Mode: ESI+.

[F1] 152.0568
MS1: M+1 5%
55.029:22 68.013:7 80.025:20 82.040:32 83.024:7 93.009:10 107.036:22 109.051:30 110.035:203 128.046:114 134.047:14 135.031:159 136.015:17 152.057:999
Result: C5H5N5O, seen as [M+H]+. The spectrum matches guanine, Nc1nc2nc[nH]c2c(=O)[nH]1 (MSI level 2). Compound class: Organoheterocyclic compounds / Imidazopyrimidines. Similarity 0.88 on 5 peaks. tR 285 s. Energy setting: 35.

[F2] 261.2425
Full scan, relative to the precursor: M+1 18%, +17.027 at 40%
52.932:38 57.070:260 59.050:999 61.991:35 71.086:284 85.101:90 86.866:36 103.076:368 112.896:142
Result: Likely formula C15H32O3 ([M+H]+, ion C15H33O3+). Likely class: Organooxygen compounds. tR 295 s. Energy setting: 35.
Ranked candidates for C15H32O3 [M+H]+: 1-[2-(2-methoxyethoxy)ethoxy]decane, CCCCCCCCCCOCCOCCOC, p=0.45 | not listed, p=0.55

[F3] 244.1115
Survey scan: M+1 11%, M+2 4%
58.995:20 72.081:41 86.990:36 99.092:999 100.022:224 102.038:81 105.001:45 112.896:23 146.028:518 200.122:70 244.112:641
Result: Tentative composition C10H18N3O2S+. tR 295 s. Energy setting: 35.

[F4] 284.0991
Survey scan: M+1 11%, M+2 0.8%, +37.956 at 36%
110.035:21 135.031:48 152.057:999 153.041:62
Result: Likely formula C10H13N5O5 ([M+H]+, ion C10H14N5O5+). Likely class: Purine nucleosides. tR 292 s. Energy setting: 35.
Ranked candidates for C10H13N5O5 [M+H]+: Guanosine, Nc1nc2c(ncn2C2OC(CO)C(O)C2O)c(=O)[nH]1, p=0.43 | not listed, p=0.57

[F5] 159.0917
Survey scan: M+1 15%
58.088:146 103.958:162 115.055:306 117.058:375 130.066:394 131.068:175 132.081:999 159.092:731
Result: Likely formula C10H10N2 ([M+H]+, ion C10H11N2+). tR 287 s. Energy setting: 35.

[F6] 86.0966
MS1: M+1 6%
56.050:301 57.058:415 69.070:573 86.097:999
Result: Likely formula C5H11N ([M+H]+, ion C5H12N+). tR 291 s. Energy setting: 35.
Ranked candidates for C5H11N [M+H]+: pentan-2-imine, CCCC(C)=N, p=0.06 | 2-methylbutan-1-imine, CCC(C)C=N, p=0.06 | not listed, p=0.88

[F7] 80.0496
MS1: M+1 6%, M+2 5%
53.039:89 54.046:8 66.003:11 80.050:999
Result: Ion formula C5H6N+; adduct and structure open. tR 289 s. Energy setting: 35.

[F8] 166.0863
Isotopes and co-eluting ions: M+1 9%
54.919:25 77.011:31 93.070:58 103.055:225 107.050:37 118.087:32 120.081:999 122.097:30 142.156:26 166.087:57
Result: [M+H]+ of C9H11NO2: Phenylalanine, NC(Cc1ccccc1)C(=O)O. Likely class: Carboxylic acids and derivatives. tR 297 s. Energy setting: 35.
Ranked candidates for C9H11NO2 [M+H]+: Phenylalanine, NC(Cc1ccccc1)C(=O)O, p=0.94 | not listed, p=0.06

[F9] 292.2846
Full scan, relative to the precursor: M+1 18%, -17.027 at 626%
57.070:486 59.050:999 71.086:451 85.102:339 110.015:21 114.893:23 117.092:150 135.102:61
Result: Likely formula C16H34O3 ([M+NH4]+, ion C16H38NO3+). tR 301 s. Energy setting: 35.

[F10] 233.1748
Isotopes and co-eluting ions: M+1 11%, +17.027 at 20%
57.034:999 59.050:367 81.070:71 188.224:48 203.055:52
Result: Ion formula C12H25O4+; adduct and structure open. tR 286 s. Energy setting: 35.
Ranked candidates: C=CCOCC(C)OCC(C)OCC(C)O as [M+H]+, p=0.05 | Tetrapropylene glycol, CC(O)COC(C)COC(C)COC(C)CO as [M+H-H2O]+, p=0.05 | not listed, p=0.90

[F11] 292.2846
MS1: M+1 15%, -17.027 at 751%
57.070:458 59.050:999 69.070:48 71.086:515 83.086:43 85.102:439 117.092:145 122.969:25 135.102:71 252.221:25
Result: Likely formula C16H34O3 ([M+NH4]+, ion C16H38NO3+). tR 295 s. Energy setting: 35.

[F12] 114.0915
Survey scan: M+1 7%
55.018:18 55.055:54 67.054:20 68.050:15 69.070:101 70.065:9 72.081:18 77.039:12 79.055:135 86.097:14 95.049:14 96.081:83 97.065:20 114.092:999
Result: Ion formula C6H12NO+; adduct and structure open. tR 286 s. Energy setting: 35.

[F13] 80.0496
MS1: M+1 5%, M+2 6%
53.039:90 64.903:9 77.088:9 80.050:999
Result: Ion formula C5H6N+; adduct and structure open. tR 300 s. Energy setting: 35.

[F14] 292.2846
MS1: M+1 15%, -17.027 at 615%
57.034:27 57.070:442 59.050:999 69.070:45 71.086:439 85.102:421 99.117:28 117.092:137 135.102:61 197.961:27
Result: Likely formula C16H34O3 ([M+NH4]+, ion C16H38NO3+). tR 285 s. Energy setting: 35.

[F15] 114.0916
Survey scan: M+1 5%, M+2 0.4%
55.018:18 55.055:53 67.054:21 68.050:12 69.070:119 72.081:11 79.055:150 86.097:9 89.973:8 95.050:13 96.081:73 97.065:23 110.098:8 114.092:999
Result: Ion formula C6H12NO+; adduct and structure open. tR 291 s. Energy setting: 35.

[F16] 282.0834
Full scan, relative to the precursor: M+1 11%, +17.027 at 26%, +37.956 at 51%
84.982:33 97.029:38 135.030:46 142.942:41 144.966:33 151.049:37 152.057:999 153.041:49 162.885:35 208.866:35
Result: Likely formula C10H11N5O5 ([M+H]+, ion C10H12N5O5+). tR 294 s. Energy setting: 35.
Ranked candidates for C10H11N5O5 [M+H]+: N=C1N=C2C(=NCN2C(C=O)OC(C=O)CO)C(=O)N1, p=0.10 | Nc1nc2c(ncn2C2OC(C=O)C(O)C2O)c(=O)[nH]1, p=0.08 | not listed, p=0.82

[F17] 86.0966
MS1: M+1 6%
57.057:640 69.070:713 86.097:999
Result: Ion formula C5H12N+; adduct and structure open. May be an in-source fragment. tR 286 s. Energy setting: 35.

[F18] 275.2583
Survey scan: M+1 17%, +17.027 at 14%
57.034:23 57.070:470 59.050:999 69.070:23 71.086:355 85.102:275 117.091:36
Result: Likely formula C16H34O3 ([M+H]+, ion C16H35O3+). tR 289 s. Energy setting: 35.
Ranked candidates for C16H34O3 [M+H]+: 1-(1-decoxypropan-2-yloxy)propan-2-ol, CCCCCCCCCCOCC(C)OCC(C)O, p=0.11 | CC(C)CCCC(C)CCOCC(C)OCC(C)O (in silico), p=0.08 | not listed, p=0.81

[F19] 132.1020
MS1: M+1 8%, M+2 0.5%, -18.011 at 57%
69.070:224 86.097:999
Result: Ion formula C6H14NO2+; adduct and structure open. Likely class: Carboxylic acids and derivatives. May be an in-source fragment. tR 299 s. Energy setting: 35.

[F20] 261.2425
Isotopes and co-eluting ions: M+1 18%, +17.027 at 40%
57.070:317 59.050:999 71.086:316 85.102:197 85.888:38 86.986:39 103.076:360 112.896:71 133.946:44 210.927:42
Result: Likely formula C15H32O3 ([M+H]+, ion C15H33O3+). tR 289 s. Energy setting: 35.
Ranked candidates for C15H32O3 [M+H]+: 1-[2-(2-methoxyethoxy)ethoxy]decane, CCCCCCCCCCOCCOCCOC, p=0.45 | not listed, p=0.55

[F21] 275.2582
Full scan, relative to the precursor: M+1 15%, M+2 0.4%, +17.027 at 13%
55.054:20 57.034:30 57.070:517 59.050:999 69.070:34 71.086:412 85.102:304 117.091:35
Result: Likely formula C16H34O3 ([M+H]+, ion C16H35O3+). tR 294 s. Energy setting: 35.
Ranked candidates for C16H34O3 [M+H]+: 1-(1-decoxypropan-2-yloxy)propan-2-ol, CCCCCCCCCCOCC(C)OCC(C)O, p=0.11 | CC(C)CCCC(C)CCOCC(C)OCC(C)O (in silico), p=0.08 | not listed, p=0.81

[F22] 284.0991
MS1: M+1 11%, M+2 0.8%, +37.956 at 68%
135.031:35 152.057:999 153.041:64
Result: Likely formula C10H13N5O5 ([M+H]+, ion C10H14N5O5+). Likely class: Purine nucleosides. tR 298 s. Energy setting: 35.
Ranked candidates for C10H13N5O5 [M+H]+: Guanosine, Nc1nc2c(ncn2C2OC(CO)C(O)C2O)c(=O)[nH]1, p=0.43 | not listed, p=0.57

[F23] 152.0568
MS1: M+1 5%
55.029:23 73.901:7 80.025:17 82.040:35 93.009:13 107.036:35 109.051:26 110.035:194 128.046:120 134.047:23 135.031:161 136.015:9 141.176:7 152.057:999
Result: Neutral formula C5H5N5O ([M+H]+); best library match guanine, SMILES Nc1nc2nc[nH]c2c(=O)[nH]1. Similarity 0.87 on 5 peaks. Co-elutes with F22, which gives this ion as a fragment: possibly formed in the source. tR 296 s. Energy setting: 35.

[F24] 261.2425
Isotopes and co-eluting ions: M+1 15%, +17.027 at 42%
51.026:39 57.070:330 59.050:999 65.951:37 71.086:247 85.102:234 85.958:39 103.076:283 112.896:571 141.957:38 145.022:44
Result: Likely formula C15H32O3 ([M+H]+, ion C15H33O3+). Likely class: Organooxygen compounds. tR 300 s. Energy setting: 35.
Ranked candidates for C15H32O3 [M+H]+: 1-[2-(2-methoxyethoxy)ethoxy]decane, CCCCCCCCCCOCCOCCOC, p=0.45 | not listed, p=0.55

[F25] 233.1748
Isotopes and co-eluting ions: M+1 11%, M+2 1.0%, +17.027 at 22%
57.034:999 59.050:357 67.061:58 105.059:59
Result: Ion formula C12H25O4+; adduct and structure open. tR 291 s. Energy setting: 35.
Ranked candidates: CC=COC(C)COCC(C)OCC(C)O as [M+H]+ (in silico), p=0.07 | Tetrapropylene glycol, CC(O)COC(C)COC(C)COC(C)CO as [M+H-H2O]+, p=0.05 | CC=COCC(C)OCC(C)OCC(C)O as [M+H]+, p=0.05 | 3-[3-(3-prop-2-enoxypropoxy)propoxy]propan-1-ol, C=CCOCCCOCCCOCCCO as [M+H]+, p=0.04 | not listed, p=0.79

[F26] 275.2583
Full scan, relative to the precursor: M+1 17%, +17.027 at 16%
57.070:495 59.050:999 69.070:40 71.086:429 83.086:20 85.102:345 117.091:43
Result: Likely formula C16H34O3 ([M+H]+, ion C16H35O3+). tR 300 s. Energy setting: 35.
Ranked candidates for C16H34O3 [M+H]+: 1-(1-decoxypropan-2-yloxy)propan-2-ol, CCCCCCCCCCOCC(C)OCC(C)O, p=0.11 | CC(C)CCCC(C)CCOCC(C)OCC(C)O (in silico), p=0.08 | not listed, p=0.81

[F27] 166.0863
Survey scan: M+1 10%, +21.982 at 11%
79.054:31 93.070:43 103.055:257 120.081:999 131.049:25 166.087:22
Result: Level 2: Phenylalanine | C9H11NO2 | [M+H]+ | NC(Cc1ccccc1)C(=O)O. (Organic acids and derivatives > Carboxylic acids and derivatives). tR 286 s. Energy setting: 35.

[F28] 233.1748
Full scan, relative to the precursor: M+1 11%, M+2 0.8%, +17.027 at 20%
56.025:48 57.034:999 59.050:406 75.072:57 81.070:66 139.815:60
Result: Ion formula C12H25O4+; adduct and structure open. tR 297 s. Energy setting: 35.
Ranked candidates: C=CCOCC(C)OCC(C)OCC(C)O as [M+H]+, p=0.05 | Tetrapropylene glycol, CC(O)COC(C)COC(C)COC(C)CO as [M+H-H2O]+, p=0.05 | not listed, p=0.90

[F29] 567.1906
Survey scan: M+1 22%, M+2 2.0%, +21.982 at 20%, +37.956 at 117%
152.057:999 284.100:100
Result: Ion formula C20H27N10O10+; adduct and structure open. tR 296 s. Energy setting: 35.
Ranked candidates for C10H13N5O5 [2M+H]+: Guanosine, Nc1nc2c(ncn2C2OC(CO)C(O)C2O)c(=O)[nH]1, p=0.30 | Crotonoside, Nc1nc(O)nc2c1ncn2C1OC(CO)C(O)C1O, p=0.03 | not listed, p=0.67

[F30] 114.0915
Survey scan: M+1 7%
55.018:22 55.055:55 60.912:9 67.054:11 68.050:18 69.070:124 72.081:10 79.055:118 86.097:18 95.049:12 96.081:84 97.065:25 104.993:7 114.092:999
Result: Ion formula C6H12NO+; adduct and structure open. tR 296 s. Energy setting: 35.

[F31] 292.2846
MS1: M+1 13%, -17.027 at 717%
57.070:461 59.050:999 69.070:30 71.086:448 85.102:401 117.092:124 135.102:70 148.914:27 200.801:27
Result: Likely formula C16H34O3 ([M+NH4]+, ion C16H38NO3+). tR 290 s. Energy setting: 35.

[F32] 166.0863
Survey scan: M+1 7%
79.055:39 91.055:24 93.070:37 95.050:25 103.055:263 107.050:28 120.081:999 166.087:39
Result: [M+H]+, C9H11NO2, NC(Cc1ccccc1)C(=O)O, Phenylalanine [level 2]. Compound class: Organic acids and derivatives / Carboxylic acids and derivatives. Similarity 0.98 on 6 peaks. tR 291 s. Energy setting: 35.

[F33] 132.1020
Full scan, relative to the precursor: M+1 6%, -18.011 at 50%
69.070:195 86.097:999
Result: Ion formula C6H14NO2+; adduct and structure open. Likely class: Carboxylic acids and derivatives. May be an in-source fragment. tR 289 s. Energy setting: 35.

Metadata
Organism or sample type: Vibrio cholerae
Mass spectrometer: Thermo Fusion Orbitrap
Material: bacterial cells
Strain: N16961 background
Method: hilic pos
Sample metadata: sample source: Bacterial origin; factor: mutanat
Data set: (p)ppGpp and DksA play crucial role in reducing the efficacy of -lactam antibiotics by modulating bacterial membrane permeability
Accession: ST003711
